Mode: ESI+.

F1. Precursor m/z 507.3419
{"peaks": {"339.2654": 999, "321.2548": [576, "C19H33N2O2+ (loss of C9H14O4)"], "396.2867": 440, "201.1648": [296, "C15H21+"], "368.2914": 280, "133.0636": [265, "C9H9O+"], "340.2733": 245, "213.1625": 217, "322.2646": 217, "149.1344": [187, "C11H17+"], "145.1044": 184, "177.1219": [181, "C7H17N2O3+"], "414.2998": [181, "C26H40NO3+ (loss of C2H7NO3)"], "211.1538": 178, "159.1197": 176, "471.3209": [175, "C28H43N2O4+ (loss of 2 H2O)"], "175.1499": [175, "C13H19+"], "397.2875": 169, "470.3280": 156, "215.1817": [154, "C16H23+"], "161.1327": [149, "C12H17+"], "132.0647": [148, "C5H10NO3+"], "227.1782": 146, "214.1686": 137, "321.2203": [133, "C18H29N2O3+ (loss of C10H18O3)"], "254.2041": 132, "199.1534": 131, "295.2378": [129, "C17H31N2O2+"]}}
Call: Likely formula C28H46N2O6 ([M+H]+, ion C28H47N2O6+). Class: Steroids and steroid derivatives. Eluted at 290 s.

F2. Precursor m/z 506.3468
{"peaks": {"506.3485": [999, "C29H48NO6+ (precursor)"], "339.2664": [612, "C24H35O+ (loss of C5H13NO5)"], "132.0674": [601, "C5H10NO3+"], "470.3282": [540, "C29H44NO4+ (loss of 2 H2O)"], "201.1669": 471, "488.3259": 372, "177.1273": [337, "C12H17O+"], "175.1485": [311, "C13H19+"], "159.1195": 307, "321.2555": 270, "199.1497": [262, "C15H19+"], "161.1351": 233, "213.1657": [224, "C16H21+"], "121.1015": [211, "C9H13+"], "133.1042": 195, "214.1081": [192, "C10H16NO4+"], "340.2742": 191, "337.2537": 186, "185.1314": [186, "C14H17+"], "215.1838": 181, "187.1502": [180, "C14H19+"], "504.2827": 180, "227.1775": [170, "C17H23+"], "489.3393": 168, "145.1029": [165, "C11H13+"], "254.2058": 164, "109.1048": 163, "175.1109": [162, "C12H15O+"]}}
Call: Composition C29H48NO6+; not identified further. Class: Steroids and steroid derivatives. Eluted at 292 s.
Ranked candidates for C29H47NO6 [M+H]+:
  CC(CCC(=O)N1CC(O)CC1C(=O)O)C1CCC2C3C(O)CC4CC(O)CCC4(C)C3CCC12C 40%
  other 60%

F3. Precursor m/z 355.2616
{"peaks": {"254.2031": 999, "255.2105": [768, "C19H27+ (loss of C5H8O2)"], "355.2615": [368, "C24H35O2+ (precursor)"], "239.1802": [254, "C18H23+ (loss of C6H12O2)"], "159.1187": [175, "C12H15+ (loss of C12H20O2)"], "147.1202": 170, "213.1634": [170, "C16H21+ (loss of C8H14O2)"], "133.1028": [161, "C10H13+"], "145.1022": [140, "C11H13+"], "256.2135": 132, "161.1343": [115, "C12H17+ (loss of C12H18O2)"], "199.1498": [112, "C15H19+ (loss of C9H16O2)"], "173.1332": [99, "C13H17+ (loss of C11H18O2)"], "107.0859": [98, "C8H11+"], "185.1304": 95, "157.1042": 92, "119.0899": 91, "262.2540": 88, "131.0861": [84, "C10H11+"], "211.1517": 73, "253.1969": [66, "C19H25+ (loss of C5H10O2)"], "101.0647": 63, "197.1343": [61, "C15H17+ (loss of C9H18O2)"], "121.1045": 59, "187.1509": 59, "247.1694": [58, "C16H23O2+ (loss of C8H12)"], "160.1247": 54, "215.1811": [53, "C16H23+ (loss of C8H12O2)"]}}
Call: Composition C24H35O2+; not identified further. Class: Steroids and steroid derivatives. Eluted at 295 s.

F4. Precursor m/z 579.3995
{"peaks": {"271.1642": [999, "C13H23N2O4+"], "337.2511": [800, "C19H33N2O3+"], "394.2717": 786, "189.1233": [621, "C8H17N2O3+"], "132.1001": 331, "319.2418": [314, "C19H31N2O2+"], "366.2759": 270, "143.1191": [265, "C7H15N2O+"], "395.2758": 244, "577.3559": 244, "525.3700": [184, "C32H49N2O4+ (loss of 3 H2O)"], "225.1620": 173, "412.2900": 156, "505.3295": [156, "C28H45N2O6+ (loss of C4H10O)"], "338.2527": 149, "227.1805": [146, "C17H23+"], "211.1445": [136, "C11H19N2O2+"], "255.1693": [133, "C13H23N2O3+"], "272.1700": 127, "112.0799": 116, "146.0928": 112, "199.1488": [105, "C15H19+"], "309.2504": [93, "C18H33N2O2+"], "241.1584": [91, "C17H21O+"], "414.2978": 82, "133.0991": [81, "C5H13N2O2+"], "355.2527": 79, "227.1416": 78}}
Call: Likely formula C32H54N2O7 ([M+H]+, ion C32H55N2O7+). Class: Steroids and steroid derivatives. Eluted at 300 s.

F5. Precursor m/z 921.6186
{"peaks": {"470.2853": 999, "472.3011": 844, "471.2898": 327, "473.3046": 260, "414.2967": 103, "415.3018": 76, "432.3072": 44, "356.2975": [44, "C24H38NO+"], "474.3120": 36, "140.0702": 32, "433.3102": 28, "339.2691": 21}}
Call: Composition C52H86N2NaO10+; not identified further. Eluted at 305 s.

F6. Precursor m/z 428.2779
{"peaks": {"217.1584": [999, "C15H21O+"], "353.2441": [985, "C24H33O2+ (loss of C2H5NO2)"], "199.1479": [729, "C15H19+"], "335.2372": [601, "C24H31O+ (loss of C2H7NO3)"], "177.1286": [553, "C12H17O+"], "428.2790": [542, "C26H38NO4+ (precursor)"], "175.1128": [529, "C12H15O+"], "161.0977": [462, "C11H13O+"], "175.1480": [341, "C13H19+"], "158.0826": [338, "C7H12NO3+"], "157.1033": [318, "C12H13+"], "189.1282": [317, "C13H17O+"], "159.1187": [317, "C12H15+"], "173.1341": [310, "C13H17+"], "211.1478": [292, "C16H19+"], "133.1027": [291, "C10H13+"], "173.0983": [287, "C12H13O+"], "163.1123": [285, "C11H15O+"], "147.1194": 271, "229.1599": [260, "C16H21O+ (loss of C10H17NO3)"], "171.1180": [246, "C13H15+"], "143.0884": 243, "354.2502": 235, "135.1181": [230, "C10H15+"], "215.1453": [219, "C15H19O+"], "292.1876": 214, "149.0981": [198, "C10H13O+"], "161.1353": 196}}
Call: Composition C26H38NO4+; not identified further. Eluted at 320 s.
Ranked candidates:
  CC(CCC(=O)NCC(=O)O)C1CCC2C3C=CC4=CC(=O)CCC4(C)C3CCC12C as [M+H]+ (in silico) 9%
  CC(CCC(=O)NCC(=O)O)C1CCC2C3C(O)C(O)C4CC(=O)CCC4(C)C3CCC12C as [M+H-2H2O]+ (in silico) 3%
  other 88%

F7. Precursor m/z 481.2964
{"peaks": {"365.3182": 999, "383.3298": [539, "C27H43O+ (loss of H2O4S)"], "147.1181": [513, "C11H15+"], "159.1157": [404, "C12H15+"], "255.2097": [376, "C19H27+"], "173.1340": [350, "C13H17+"], "145.1027": [343, "C11H13+"], "253.1940": [331, "C19H25+"], "201.1650": 301, "257.2244": [296, "C19H29+"], "366.3228": 258, "187.1504": 258, "213.1624": [253, "C16H21+"], "215.1802": [248, "C16H23+"], "271.2075": 248, "271.2414": [229, "C20H31+"], "227.1810": 226, "161.1345": 222, "107.0877": 218, "199.1497": 207, "135.1179": [199, "C10H15+"], "463.2896": 196, "133.1025": [181, "C10H13+"], "281.2251": 170, "231.1762": 166, "384.3318": 152, "185.1331": [140, "C14H17+"], "157.1035": [136, "C9H17S+"]}}
Call: Level 3: related to the [M+H-H2O]+ ion of CARP toxin, CC(CCCC(CO)COS(=O)(=O)O)C1CCC2C3C(O)CC4CC(O)CCC4(C)C3CC(O)C12C, with -H2O2 (-34.0055 Da). Ion formula C27H45O5S+. The link is tentative. Eluted at 325 s.

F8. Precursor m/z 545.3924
{"peaks": {"339.2682": 999, "189.1249": [658, "C8H17N2O3+"], "132.1028": [640, "C6H14NO2+"], "143.1198": [636, "C7H15N2O+"], "396.2884": [629, "C26H38NO2+ (loss of C6H15NO3)"], "321.2574": 503, "414.2993": [277, "C26H40NO3+ (loss of C6H13NO2)"], "368.2989": [266, "C25H38NO+ (loss of C7H15NO4)"], "340.2694": 252, "201.1627": [210, "C15H21+"], "213.1659": [170, "C16H21+"], "397.2912": 169, "337.2520": 147, "322.2580": 146, "175.1444": [126, "C8H19N2O2+"], "159.1176": [118, "C12H15+"], "211.1542": 117, "171.1139": [111, "C8H15N2O2+"], "369.2980": [107, "C22H41O4+ (loss of C10H12N2O)"], "295.2405": 99, "254.1988": 95, "215.1809": [87, "C16H23+"], "133.1048": 84, "199.1502": [84, "C15H19+"], "297.2578": [84, "C22H33+"], "149.1302": [83, "C6H17N2O2+"], "161.1324": [79, "C12H17+"], "229.1924": [74, "C12H25N2O2+"]}}
Call: Tentative composition C32H53N2O5+. This ion alone may not settle the call. Eluted at 326 s.

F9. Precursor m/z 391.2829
{"peaks": {"254.2024": 999, "255.2092": [625, "C19H27+ (loss of C5H12O4)"], "355.2617": [340, "C24H35O2+ (loss of 2 H2O)"], "147.1179": [235, "C11H15+"], "239.1813": 234, "213.1649": [205, "C16H21+ (loss of C8H18O4)"], "107.0870": [183, "C8H11+"], "159.1138": 150, "145.1030": [144, "C11H13+"], "187.1523": 129, "173.1365": 126, "199.1466": [125, "C15H19+ (loss of C9H20O4)"], "241.1974": [96, "C18H25+ (loss of C6H14O4)"], "119.0884": 94, "105.0721": 93, "200.1468": 84, "337.2510": [84, "C24H33O+ (loss of 3 H2O)"], "256.2114": 84, "356.2671": 82, "253.2045": 79, "243.1747": [68, "C17H23O+ (loss of C7H16O3)"], "161.1362": 63, "215.1870": 63, "101.0578": 62, "185.1277": 62, "211.1459": [59, "C16H19+ (loss of C8H20O4)"], "131.0878": 58, "219.1389": [57, "C14H19O2+ (loss of C10H20O2)"]}}
Call: Composition C24H39O4+; not identified further. Eluted at 329 s.

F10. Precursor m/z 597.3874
{"peaks": {"166.0877": [999, "C9H12NO2+"], "120.0830": 524, "339.2662": 352, "223.1085": [310, "C11H15N2O3+"], "396.2889": [278, "C26H38NO2+"], "177.1039": [177, "C10H13N2O+"], "321.2566": 155, "414.2999": [109, "C26H40NO3+ (loss of C9H13NO3)"], "167.0922": 95, "368.2934": [90, "C25H38NO+"], "555.2662": 90, "573.2727": 86, "340.2678": 82, "397.2925": 74, "201.1640": [66, "C15H21+"], "213.1652": [49, "C16H21+"], "121.0851": 49, "175.1478": 39, "224.1095": 38, "149.0637": 37, "215.1802": 36, "322.2612": 34, "211.1498": 32, "561.3594": 31, "415.3005": 31, "297.2582": 31, "295.2365": 28, "574.2799": 27}}
Call: Likely formula C35H52N2O6 ([M+H]+, ion C35H53N2O6+). Eluted at 330 s.
Ranked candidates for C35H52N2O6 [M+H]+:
  CC(CCC(=O)NCC(=O)NC(Cc1ccccc1)C(=O)O)C1CCC2C3CCC4CC(O)CCC4(C)C3CC(O)C12C (in silico) 16%
  CC(CCC(=O)NCC(=O)NC(Cc1ccccc1)C(=O)O)C1CCC2C3C(O)CC4CC(O)CCC4(C)C3CCC12C (in silico) 4%
  other 80%

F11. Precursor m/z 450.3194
{"peaks": {"414.2975": [999, "C26H40NO3+ (loss of 2 H2O)"], "339.2683": [718, "C24H35O+ (loss of C2H9NO4)"], "215.1785": [493, "C16H23+"], "201.1640": [488, "C15H21+"], "175.1464": [360, "C13H19+"], "158.0839": 353, "189.1639": [337, "C14H21+"], "149.1338": [311, "C11H17+"], "161.1346": [289, "C12H17+"], "321.2482": 228, "147.1152": [220, "C11H15+"], "431.2491": 215, "357.2704": 201, "185.1324": [200, "C14H17+"], "211.1477": [197, "C16H19+"], "213.1648": [189, "C16H21+"], "163.1143": 182, "187.1488": [181, "C14H19+"], "159.1180": [175, "C12H15+"], "119.0888": 170, "415.2992": 164, "254.2021": 164, "252.1614": [163, "C14H22NO3+ (loss of C12H22O2)"], "340.2691": 163, "163.1498": 156, "145.1006": [146, "C11H13+"], "322.2592": 145, "189.1300": 143}}
Call: Formula C26H43NO5, ion [M+H]+. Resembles Glycoursodeoxycholic acid (CC(CCC(=O)NCC(=O)O)C1CCC2C3C(O)CC4CC(O)CCC4(C)C3CCC12C) but not peak for peak; possibly an isomer. Could also be glycodeoxycholic acid (CC(CCC(=O)NCC(=O)O)C1CCC2C3CCC4CC(O)CCC4(C)C3CC(O)C12C). Eluted at 334 s.

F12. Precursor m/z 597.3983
{"peaks": {"367.3341": [999, "C27H43+"], "255.2057": 806, "365.3214": 476, "141.0184": [457, "C6H5O4+"], "368.3390": 408, "385.3464": [309, "C27H45O+"], "215.1816": [274, "C16H23+"], "203.1779": [235, "C15H23+"], "161.1373": 230, "201.1656": [218, "C15H21+"], "254.2042": 207, "283.2380": 205, "166.0899": 166, "383.3149": [164, "C23H43O4+"], "163.1483": [153, "C12H19+"], "256.2141": 151, "149.1380": 150, "257.2245": [148, "C19H29+"], "229.1964": [147, "C17H25+"], "187.1459": 146, "109.1009": [138, "C8H13+"], "217.1961": [131, "C16H25+"], "227.1809": [130, "C17H23+"], "213.1687": 124, "205.1965": [121, "C15H25+"], "147.1211": 120, "95.0864": [120, "C7H11+"], "189.1571": 120}}
Call: Likely formula C33H56O9 ([M+H]+, ion C33H57O9+). Class: Steroids and steroid derivatives. Eluted at 340 s.

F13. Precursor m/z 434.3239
{"peaks": {"323.2724": [999, "C24H35+ (loss of C2H9NO4)"], "341.2850": [790, "C24H37O+ (loss of C2H7NO3)"], "416.3174": [429, "C26H42NO3+ (loss of H2O)"], "215.1788": [388, "C16H23+"], "213.1640": [355, "C16H21+"], "135.1184": [345, "C10H15+"], "201.1661": [311, "C15H21+"], "161.1348": 281, "187.1464": [274, "C14H19+"], "173.1337": [257, "C13H17+"], "241.1941": [253, "C18H25+ (loss of C8H19NO4)"], "324.2747": 249, "147.1187": [248, "C11H15+"], "189.1646": [235, "C14H21+"], "133.1025": [229, "C10H13+"], "163.1514": 223, "149.1345": [221, "C11H17+"], "119.0882": 210, "227.1776": [209, "C17H23+"], "159.1176": [206, "C12H15+"], "177.1261": 205, "175.1515": 203, "121.1017": [203, "C9H13+"], "229.1967": 197, "145.1024": [193, "C11H13+"], "342.2835": 185, "203.1819": [173, "C15H23+"], "191.1436": 169}}
Call: [M+H]+ of C26H43NO4. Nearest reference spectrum Glycolithocholic acid, C(CC(=O)NCC(=O)O)C(C)C1CCC2C3CCC4CC(O)CCC4(C)C3CCC12C; the fit is partial, so an isomer is as likely. Eluted at 343 s.

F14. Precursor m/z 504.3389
{"peaks": {"445.2648": [999, "C21H43NaO6P+ (loss of C3H9N)"], "104.1096": 241, "238.1220": 237, "446.2686": 228, "146.9833": 95, "105.0359": 91, "504.3423": [73, "C24H52NNaO6P+ (precursor)"], "447.2713": 32, "117.0726": 31, "224.1069": 28}}
Call: Composition C24H52NNaO6P+; not identified further. Eluted at 361 s.

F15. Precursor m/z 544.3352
{"peaks": {"485.2619": [999, "C23H43NaO7P+ (loss of C3H9N)"], "184.0741": 975, "142.9406": 939, "104.1094": 453, "486.2689": 329, "146.9831": 301, "339.2820": 288, "441.2257": 80, "487.2740": 76, "340.2745": 68, "124.9976": 63, "542.3434": 59, "185.0797": 43, "149.1263": 42, "176.9898": 42, "488.2686": 42, "144.9400": 41, "541.3464": 40, "184.0178": 39, "340.3240": 38, "527.3365": 36, "146.0817": 36, "145.9853": 31, "129.0971": 31, "427.3519": 30, "375.1848": 30, "439.3378": 29, "165.1661": 29}}
Call: Composition C26H52NNaO7P+; not identified further. Eluted at 363 s.

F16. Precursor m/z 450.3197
{"peaks": {"414.2964": [999, "C26H40NO3+ (loss of 2 H2O)"], "321.2550": [883, "C24H33+ (loss of C2H11NO5)"], "339.2697": [877, "C24H35O+ (loss of C2H9NO4)"], "201.1608": 670, "158.0846": 438, "257.1905": [406, "C18H25O+ (loss of C8H19NO4)"], "415.3098": 380, "215.1805": [378, "C16H23+"], "175.1508": 350, "213.1649": [273, "C16H21+"], "229.1568": [268, "C16H21O+"], "211.1493": [254, "C16H19+"], "264.1598": [251, "C15H22NO3+ (loss of C11H22O2)"], "177.1351": 250, "161.1347": 245, "197.1380": 241, "322.2618": 224, "177.1217": 218, "149.1355": 210, "159.1151": 210, "189.1636": [210, "C14H21+"], "185.1325": [209, "C14H17+"], "121.1018": [200, "C9H13+"], "340.2700": 198, "163.1481": 192, "135.1214": 191, "199.1512": 188, "107.0809": 187}}
Call: Level 3: C26H43NO5 | [M+H]+ | Glycoursodeoxycholic acid or isomer | CC(CCC(=O)NCC(=O)O)C1CCC2C3C(O)CC4CC(O)CCC4(C)C3CCC12C Ambiguous: glycodeoxycholic acid (CC(CCC(=O)NCC(=O)O)C1CCC2C3CCC4CC(O)CCC4(C)C3CC(O)C12C) fits too. Eluted at 366 s.

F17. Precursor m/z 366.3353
{"peaks": {"349.3095": [999, "C23H41O2+ (loss of NH3)"], "309.2788": [466, "C20H37O2+ (loss of C3H7N)"], "366.3353": [372, "C23H44NO2+ (precursor)"], "350.3177": 169, "167.1073": [162, "C10H15O2+ (loss of C13H29N)"], "95.0902": 148, "331.2977": [139, "C23H39O+ (loss of H2O + NH3)"], "139.0779": 121, "113.0605": [112, "C6H9O2+"], "149.1347": 107, "109.1029": [101, "C8H13+"], "123.1181": [96, "C9H15+"], "310.2835": 89, "364.2636": 85, "153.0900": [81, "C9H13O2+"], "121.1016": [78, "C9H13+"], "346.2478": 78, "251.1970": 78, "265.2133": 76, "348.3292": [73, "C23H42NO+ (loss of H2O)"], "107.0888": 73, "293.2408": 70, "320.3289": [69, "C22H42N+ (loss of CH2O2)"], "105.0727": 68, "123.0845": 62, "125.1014": 60, "145.0979": 55, "163.1486": [55, "C12H19+"]}}
Call: Composition C23H44NO2+; not identified further. Eluted at 379 s.

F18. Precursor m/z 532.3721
{"peaks": {"473.2985": [999, "C23H47NaO6P+ (loss of C3H9N)"], "474.2980": [304, "C22H46NNaO6P+ (loss of C4H10)"], "104.1091": 257, "146.9834": 127, "532.3754": [83, "C26H56NNaO6P+ (precursor)"], "195.0025": 65, "471.2796": 46, "152.0598": 38, "475.2958": 35, "339.2847": 28, "429.2744": [24, "C21H43NaO5P+ (loss of C5H13NO)"], "105.1103": 23}}
Call: C26H56NO6P, [M+Na]+: LPC O-18:0 or an isomer (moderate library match). Eluted at 395 s.

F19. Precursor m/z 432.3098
{"peaks": {"339.2706": [999, "C24H35O+ (loss of C2H7NO3)"], "414.2922": 891, "201.1639": [796, "C15H21+"], "215.1818": [658, "C16H23+"], "321.2589": [622, "C24H33+ (loss of C2H9NO4)"], "340.2671": [438, "C23H34NO+ (loss of C3H8O3)"], "149.1372": 382, "158.0853": 370, "177.1657": [369, "C13H21+"], "415.2933": 369, "213.1622": [363, "C16H21+"], "109.1031": [345, "C8H13+"], "414.2598": 323, "189.1550": 321, "161.1320": [319, "C12H17+"], "163.1214": 282, "211.1519": 278, "175.1573": 270, "177.1281": [252, "C12H17O+"], "239.1432": 252, "231.1730": [248, "C16H23O+"], "253.1982": [242, "C19H25+ (loss of C7H17NO4)"], "105.0703": [230, "C8H9+"], "237.1661": [221, "C18H21+ (loss of C8H21NO4)"], "266.1774": [211, "C15H24NO3+ (loss of C11H18O)"], "189.1225": 209, "429.3130": 205, "187.1437": 189}}
Call: Composition C26H42NO4+; not identified further. Eluted at 402 s.

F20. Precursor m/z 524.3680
{"peaks": {"184.0734": [999, "C5H15NO4P+"], "104.1108": 266, "341.3031": [215, "C21H41O3+ (loss of C5H14NO4P)"], "185.0753": 49, "342.3100": 49, "125.0022": 43, "186.0814": 38, "522.3483": 35, "147.9917": 32, "354.3007": 31, "155.0142": 31, "483.3761": 31, "506.3666": 29, "177.1184": 29, "463.3346": 28, "521.3073": 27, "116.0366": 27, "176.1429": 26, "341.2247": 25, "483.3203": 23, "227.1828": 23, "123.1204": 22, "173.0228": 22, "376.1982": 22, "275.1903": 21, "154.9934": 21, "421.2682": 21, "428.3473": 21}}
Call: C26H54NO7P, [M+H]+: LPC 18:0 or an isomer (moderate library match). Eluted at 412 s.

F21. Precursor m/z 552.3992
{"peaks": {"184.0754": 999, "104.1056": [190, "C5H14NO+"], "369.3317": 170, "105.1107": 137, "534.3652": 98, "135.0034": 93, "125.0002": [90, "C2H6O4P+"], "549.4359": 84, "549.3109": 82, "301.1228": 75, "185.0804": 71, "405.8862": 62, "258.0966": 62, "313.3127": [61, "C20H41O2+"], "106.0704": 59, "185.0568": [58, "C5H14O5P+"], "215.0659": [57, "C6H16O6P+"], "184.0099": 54, "348.0722": 54, "169.0470": 53, "158.1061": 52, "297.2932": 52, "503.2473": 52, "534.4415": 52, "550.3799": 51, "536.3644": 51, "465.1260": 50}}
Call: LPC 20:0, C28H58NO7P, [M+H]+; lysophosphatidylcholine by its class-specific fragments. Eluted at 420 s.

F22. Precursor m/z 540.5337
{"peaks": {"256.2631": [999, "C16H34NO+"], "311.2951": [637, "C20H39O2+"], "540.5324": [454, "C34H70NO3+ (precursor)"], "257.2710": 191, "283.2652": [172, "C18H35O2+"], "284.2945": [171, "C18H38NO+"], "311.2555": 118, "274.2767": [113, "C16H36NO2+"], "312.2983": 92, "257.2423": 58, "102.0879": 54, "311.2231": 44, "189.1597": 38, "140.0677": 35, "285.2750": 34, "203.9989": 31, "258.2615": 31, "238.2560": 29, "128.0956": 28, "152.0773": 28, "284.2131": 27, "303.3145": 27, "256.1773": 26, "95.0913": 25, "147.1213": 25, "258.1825": 24, "174.1506": 24, "522.5454": 24}}
Call: Composition C34H70NO3+; not identified further. Eluted at 479 s.

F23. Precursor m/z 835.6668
{"peaks": {"652.6001": 999, "776.5928": [809, "C44H84NNaO6P+ (loss of C3H9N)"], "146.9853": [563, "C4H4O4P+"], "653.6005": 428, "835.6600": [396, "C47H93N2NaO6P+ (precursor)"], "184.0732": 344, "777.6007": 281, "226.9506": 246, "778.5982": 160, "654.5972": 99, "655.5550": 87, "362.9219": 83, "229.9853": 79, "158.9674": 78, "654.5499": 73, "779.5477": 73, "430.8975": 64, "463.2162": 64, "747.4727": 64, "748.4738": 61, "748.5166": 61, "200.9533": 55, "653.4881": 54, "631.5654": 53, "651.5264": 53, "147.9820": 52, "633.5894": 47, "335.1565": 45}}
Call: [M+Na]+ of SM 42:2;O2, C47H93N2O6P. Eluted at 521 s.

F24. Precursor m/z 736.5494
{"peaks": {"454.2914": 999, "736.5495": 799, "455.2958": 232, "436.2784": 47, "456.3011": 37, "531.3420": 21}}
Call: Likely formula C44H75NO6 ([M+Na]+, ion C44H75NNaO6+). Class: Steroids and steroid derivatives. Eluted at 542 s.
Ranked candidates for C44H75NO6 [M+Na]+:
  CCCCCCCCC=CCCCCCCCC(=O)OC1CCC2(C)C(CCC3C2CC(O)C2(C)C(C(C)CCC(=O)NCC(=O)O)CCC32)C1 (in silico) 8%
  CCCCCCCCC=CCCCCCCCC(=O)OC1CC2C(CCC3CC(O)CCC32C)C2CCC(C(C)CCC(=O)NCC(=O)O)C12C (in silico) 5%
  CCCCCCCCC=CCCCCCCCC(=O)OC1CC2CC(O)CCC2(C)C2CCC3(C)C(C(C)CCC(=O)NCC(=O)O)CCC3C12 (in silico) 3%
  other 84%

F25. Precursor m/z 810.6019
{"peaks": {"184.0741": 999, "146.9830": [182, "C4H4O4P+"], "200.9531": 105, "810.5972": [81, "C46H85NO8P+ (precursor)"], "751.5191": 64, "627.5283": 64, "226.9562": 39, "628.5254": 38, "605.5501": 35, "158.9733": 32, "336.9265": 27, "185.0800": 25, "208.0037": 24, "146.9585": 22, "752.5167": 21}}
Call: [M+H]+ of PC 38:4, C46H84NO8P. Eluted at 550 s.

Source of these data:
Source given for the study: animalia
Acquired on: maXis
Preparation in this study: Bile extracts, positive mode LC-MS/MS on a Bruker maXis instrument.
Method: positive mode LC-MS/MS, maXis
Material: bile
Dataset: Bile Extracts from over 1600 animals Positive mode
Tags: Bile Acids, Animals, Bile Salts
